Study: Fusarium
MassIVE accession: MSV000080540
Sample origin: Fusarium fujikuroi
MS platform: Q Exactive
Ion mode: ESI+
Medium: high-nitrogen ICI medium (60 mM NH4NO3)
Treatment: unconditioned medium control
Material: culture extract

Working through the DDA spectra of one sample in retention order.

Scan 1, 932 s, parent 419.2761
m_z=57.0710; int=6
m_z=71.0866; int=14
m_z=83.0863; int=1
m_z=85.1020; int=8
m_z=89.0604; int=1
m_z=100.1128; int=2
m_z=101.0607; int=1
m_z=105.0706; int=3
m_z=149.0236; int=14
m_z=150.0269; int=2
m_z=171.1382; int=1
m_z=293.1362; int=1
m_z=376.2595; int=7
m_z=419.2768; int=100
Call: Likely formula C23H40O5 ([M+Na]+, ion C23H40NaO5+). Another ion of the same compound would help confirm this. Estimated probability 0.92.
Assigned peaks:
m/z 71.0866 C5H11+
m/z 83.0863 C6H11+
m/z 85.1020 C6H13+
m/z 101.0607 C5H9O2+
m/z 105.0706 C8H9+
m/z 149.0236 C8H5O3+
m/z 171.1382 C10H19O2+
m/z 293.1362 C14H22NaO5+
m/z 419.2768 C23H40NaO5+ (precursor)

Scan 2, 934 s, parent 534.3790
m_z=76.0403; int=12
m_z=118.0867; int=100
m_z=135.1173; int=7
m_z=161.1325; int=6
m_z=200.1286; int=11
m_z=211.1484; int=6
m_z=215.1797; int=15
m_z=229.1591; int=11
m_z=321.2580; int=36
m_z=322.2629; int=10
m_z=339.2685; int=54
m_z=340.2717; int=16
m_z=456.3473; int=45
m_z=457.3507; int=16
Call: Likely formula C31H51NO6 ([M+H]+, ion C31H52NO6+). Likely class: Steroids and steroid derivatives. Estimated probability 0.96.
Assigned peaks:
m/z 76.0403 C2H6NO2+
m/z 118.0867 C5H12NO2+
m/z 135.1173 C10H15+
m/z 161.1325 C12H17+
m/z 200.1286 C10H18NO3+
m/z 211.1484 C16H19+
m/z 215.1797 C16H23+
m/z 229.1591 C16H21O+
m/z 339.2685 C24H35O+
m/z 456.3473 C29H46NO3+ loss of C2H6O3

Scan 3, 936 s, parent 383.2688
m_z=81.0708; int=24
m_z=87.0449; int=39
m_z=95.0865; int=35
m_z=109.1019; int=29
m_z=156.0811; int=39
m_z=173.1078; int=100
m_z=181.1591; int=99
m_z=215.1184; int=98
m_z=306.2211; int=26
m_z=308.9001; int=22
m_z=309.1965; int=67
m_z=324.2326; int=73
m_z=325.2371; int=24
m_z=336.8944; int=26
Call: Level 4: C24H35N2O2+.
Assigned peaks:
m/z 81.0708 C6H9+
m/z 87.0449 C4H7O2+
m/z 95.0865 C7H11+
m/z 109.1019 C8H13+
m/z 156.0811 C11H10N+
m/z 173.1078 C11H13N2+
m/z 181.1591 C12H21O+
m/z 215.1184 C13H15N2O+
m/z 306.2211 C22H28N+ loss of C2H7NO2
m/z 309.1965 C20H25N2O+ loss of C4H10O
m/z 324.2326 C22H30NO+ loss of C2H5NO
